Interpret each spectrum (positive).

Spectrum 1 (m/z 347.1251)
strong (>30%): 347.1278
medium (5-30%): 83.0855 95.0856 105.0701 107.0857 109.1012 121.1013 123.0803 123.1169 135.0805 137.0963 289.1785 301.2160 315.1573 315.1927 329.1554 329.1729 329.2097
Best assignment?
Ion formula C20H20NaO4+; adduct and structure open. Another ion of the same compound would help confirm this. Retention time: 1097 s.
Fragment ions: 83.0855 = C6H11+; 95.0856 = C7H11+; 105.0701 = C8H9+; 107.0857 = C8H11+; 109.1012 = C8H13+; 121.1013 = C9H13+; 123.0803 = C8H11O+; 123.1169 = C9H15+; 135.0805 = C9H11O+; 137.0963 = C9H13O+; 347.1278 = C20H20NaO4+ precursor

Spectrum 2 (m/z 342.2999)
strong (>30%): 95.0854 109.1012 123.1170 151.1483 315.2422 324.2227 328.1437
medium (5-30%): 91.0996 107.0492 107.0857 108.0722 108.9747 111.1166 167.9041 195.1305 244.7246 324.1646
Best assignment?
Ion formula C20H40NO3+; adduct and structure open. Retention time: 1101 s.
Fragment ions: 95.0854 = C7H11+; 107.0492 = C7H7O+; 107.0857 = C8H11+; 109.1012 = C8H13+; 111.1166 = C8H15+; 123.1170 = C9H15+; 151.1483 = C11H19+

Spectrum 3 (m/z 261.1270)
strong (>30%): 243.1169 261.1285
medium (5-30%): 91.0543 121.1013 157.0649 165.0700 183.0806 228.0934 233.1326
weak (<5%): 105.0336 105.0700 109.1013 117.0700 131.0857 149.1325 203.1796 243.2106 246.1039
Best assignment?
Ion formula C19H17O+; adduct and structure open. Retention time: 1106 s.
Fragment ions: 91.0543 = C7H7+; 105.0336 = C7H5O+; 157.0649 = C11H9O+; 165.0700 = C13H9+ (loss of C6H8O); 183.0806 = C13H11O+ (loss of C6H6); 233.1326 = C18H17+ (loss of CO); 243.1169 = C19H15+ (loss of H2O); 261.1285 = C19H17O+ precursor

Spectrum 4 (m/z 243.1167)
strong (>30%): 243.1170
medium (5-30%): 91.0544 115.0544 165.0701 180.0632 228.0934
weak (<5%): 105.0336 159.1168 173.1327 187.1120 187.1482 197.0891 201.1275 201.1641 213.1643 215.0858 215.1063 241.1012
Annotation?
Ion formula C19H15+; adduct and structure open. Retention time: 1108 s.
Fragment ions: 91.0544 = C7H7+; 115.0544 = C9H7+; 165.0701 = C13H9+ (loss of C6H6); 215.0858 = C17H11+ (loss of C2H4); 228.0934 = C18H12+•; 243.1170 = C19H15+ precursor
Candidates for C19H16O [M+H-H2O]+, with the chance of each: 0.08 1-naphthalen-1-yl-3-phenylprop-2-en-1-ol, OC(C=Cc1ccccc1)c1cccc2ccccc12; 0.06 3-naphthalen-2-yl-1-phenylprop-2-en-1-ol, OC(C=Cc1ccc2ccccc2c1)c1ccccc1; 0.05 1-naphthalen-2-yl-3-phenylprop-2-en-1-ol, OC(C=Cc1ccccc1)c1ccc2ccccc2c1; 0.81 not listed

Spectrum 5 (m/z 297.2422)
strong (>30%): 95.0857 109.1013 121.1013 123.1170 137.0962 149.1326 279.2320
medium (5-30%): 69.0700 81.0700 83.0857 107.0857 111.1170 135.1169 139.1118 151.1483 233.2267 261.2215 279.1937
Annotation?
Ion formula C18H33O3+; adduct and structure open. Retention time: 1108 s.
Fragment ions: 69.0700 = C5H9+; 81.0700 = C6H9+; 83.0857 = C6H11+; 95.0857 = C7H11+; 107.0857 = C8H11+; 109.1013 = C8H13+; 111.1170 = C8H15+; 121.1013 = C9H13+; 123.1170 = C9H15+; 135.1169 = C10H15+; 137.0962 = C9H13O+; 139.1118 = C9H15O+; 149.1326 = C11H17+; 151.1483 = C11H19+; 233.2267 = C17H29+ (loss of CH2O2 + H2O); 261.2215 = C18H29O+ (loss of 2 H2O); 279.2320 = C18H31O2+ (loss of H2O)

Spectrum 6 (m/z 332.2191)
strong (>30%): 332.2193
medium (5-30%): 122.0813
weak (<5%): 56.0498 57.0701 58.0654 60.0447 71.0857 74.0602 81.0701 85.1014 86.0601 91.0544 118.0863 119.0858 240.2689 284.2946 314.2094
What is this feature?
Ion formula C18H31NNaO3+; adduct and structure open. Another ion of the same compound would help confirm this. Retention time: 1112 s.
Fragment ions: 56.0498 = C3H6N+; 57.0701 = C4H9+; 58.0654 = C3H8N+; 60.0447 = C2H6NO+; 71.0857 = C5H11+; 74.0602 = C3H8NO+; 85.1014 = C6H13+; 86.0601 = C4H8NO+; 91.0544 = C7H7+; 118.0863 = C5H12NO2+; 119.0858 = C9H11+; 122.0813 = C4H12NO3+; 314.2094 = C18H29NNaO2+ (loss of H2O); 332.2193 = C18H31NNaO3+ precursor

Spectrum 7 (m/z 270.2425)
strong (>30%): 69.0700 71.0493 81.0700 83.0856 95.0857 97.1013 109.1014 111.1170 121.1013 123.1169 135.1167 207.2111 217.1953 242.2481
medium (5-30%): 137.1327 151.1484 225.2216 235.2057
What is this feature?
Ion formula C16H32NO2+; adduct and structure open. Retention time: 1113 s.
Fragment ions: 69.0700 = C5H9+; 71.0493 = C4H7O+; 81.0700 = C6H9+; 83.0856 = C6H11+; 95.0857 = C7H11+; 97.1013 = C7H13+; 109.1014 = C8H13+; 111.1170 = C8H15+; 121.1013 = C9H13+; 123.1169 = C9H15+; 135.1167 = C10H15+; 137.1327 = C10H17+; 151.1484 = C11H19+; 207.2111 = C15H27+ (loss of CH5NO2); 217.1953 = C16H25+ (loss of 2 H2O + NH3); 225.2216 = C15H29O+ (loss of CH3NO); 235.2057 = C16H27O+ (loss of H2O + NH3); 242.2481 = C15H32NO+ (loss of CO)

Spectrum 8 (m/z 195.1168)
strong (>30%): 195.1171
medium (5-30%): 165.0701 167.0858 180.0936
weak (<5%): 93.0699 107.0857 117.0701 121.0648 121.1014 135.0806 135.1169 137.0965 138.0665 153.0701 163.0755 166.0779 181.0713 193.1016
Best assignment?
Ion formula C15H15+; adduct and structure open. Retention time: 1128 s.
Fragment ions: 93.0699 = C7H9+; 107.0857 = C8H11+ (loss of C7H4); 117.0701 = C9H9+ (loss of C6H6); 153.0701 = C12H9+ (loss of C3H6); 165.0701 = C13H9+ (loss of C2H6); 166.0779 = C13H10+•; 167.0858 = C13H11+ (loss of C2H4); 180.0936 = C14H12+•; 195.1171 = C15H15+ precursor

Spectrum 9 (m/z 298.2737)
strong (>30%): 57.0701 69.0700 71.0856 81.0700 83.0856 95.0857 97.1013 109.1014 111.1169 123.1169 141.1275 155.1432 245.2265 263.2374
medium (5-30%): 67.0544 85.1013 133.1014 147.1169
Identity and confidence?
Ion formula C18H36NO2+; adduct and structure open. Retention time: 1135 s.
Fragment ions: 57.0701 = C4H9+; 67.0544 = C5H7+; 69.0700 = C5H9+; 71.0856 = C5H11+; 81.0700 = C6H9+; 83.0856 = C6H11+; 85.1013 = C6H13+; 95.0857 = C7H11+; 97.1013 = C7H13+; 109.1014 = C8H13+; 111.1169 = C8H15+; 123.1169 = C9H15+; 133.1014 = C10H13+; 141.1275 = C9H17O+; 147.1169 = C11H15+; 155.1432 = C10H19O+; 245.2265 = C18H29+ (loss of 2 H2O + NH3); 263.2374 = C18H31O+ (loss of H2O + NH3)

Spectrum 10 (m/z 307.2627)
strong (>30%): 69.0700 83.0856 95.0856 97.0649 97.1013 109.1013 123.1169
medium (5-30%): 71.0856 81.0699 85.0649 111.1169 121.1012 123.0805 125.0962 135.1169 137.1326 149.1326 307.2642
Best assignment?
Ion formula C20H35O2+; adduct and structure open. Retention time: 1137 s.
Fragment ions: 69.0700 = C5H9+; 71.0856 = C5H11+; 81.0699 = C6H9+; 83.0856 = C6H11+; 85.0649 = C5H9O+; 95.0856 = C7H11+; 97.0649 = C6H9O+; 97.1013 = C7H13+; 109.1013 = C8H13+; 111.1169 = C8H15+; 121.1012 = C9H13+; 123.0805 = C8H11O+; 123.1169 = C9H15+; 125.0962 = C8H13O+; 135.1169 = C10H15+; 137.1326 = C10H17+; 149.1326 = C11H17+; 307.2642 = C20H35O2+ precursor

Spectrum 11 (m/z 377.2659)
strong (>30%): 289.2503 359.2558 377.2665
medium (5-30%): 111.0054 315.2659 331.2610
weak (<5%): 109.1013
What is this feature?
C21H38NaO4+; most likely C21H38O4 as [M+Na]+. No structure assigned. Retention time: 1138 s.
Fragment ions: 111.0054 = C3H4NaO3+; 289.2503 = C18H34NaO+ (loss of C3H4O3); 315.2659 = C20H36NaO+ (loss of CH2O3); 331.2610 = C20H36NaO2+ (loss of CH2O2); 359.2558 = C21H36NaO3+ (loss of H2O); 377.2665 = C21H38NaO4+ precursor
Candidates for C21H38O4 [M+Na]+, with the chance of each: 0.12 Rioprostil, CCCCC(C)(O)CC=CC1C(O)CC(=O)C1CCCCCCCO; 0.06 CCCCC(CC)CC(C)=CC1(CC)CC(CC)C(CC(=O)O)OO1; 0.82 not listed

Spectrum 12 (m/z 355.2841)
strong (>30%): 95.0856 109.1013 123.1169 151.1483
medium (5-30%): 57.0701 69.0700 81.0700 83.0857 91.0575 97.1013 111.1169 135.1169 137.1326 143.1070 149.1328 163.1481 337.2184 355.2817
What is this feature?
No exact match. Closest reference: Avocadyne Acetate, C#CCCCCCCCCCCCC(O)CC(O)COC(C)=O ([M+H]+ 327.2530), shifted by +28.0313 (+C2H4). 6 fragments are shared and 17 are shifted. Likely C21H38O4, observed as [M+H]+. The scaffold is a hypothesis. Retention time: 1140 s.
Fragment ions: 57.0701 = C4H9+; 69.0700 = C5H9+; 81.0700 = C6H9+; 83.0857 = C6H11+; 95.0856 = C7H11+; 97.1013 = C7H13+; 109.1013 = C8H13+; 111.1169 = C8H15+; 123.1169 = C9H15+; 135.1169 = C10H15+; 137.1326 = C10H17+; 149.1328 = C11H17+; 151.1483 = C11H19+; 163.1481 = C12H19+; 355.2817 = C21H39O4+ precursor

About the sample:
Mass spectrometer: Q Exactive HF
Study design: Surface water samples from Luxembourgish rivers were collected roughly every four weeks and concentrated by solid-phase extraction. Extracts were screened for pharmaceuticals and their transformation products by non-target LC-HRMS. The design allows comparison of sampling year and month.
Setting: river, Luxembourg monitoring
Method: LC-HRMS Q Exactive HF, positive mode
Extract: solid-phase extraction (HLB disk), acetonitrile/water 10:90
Material: river surface water
Dataset: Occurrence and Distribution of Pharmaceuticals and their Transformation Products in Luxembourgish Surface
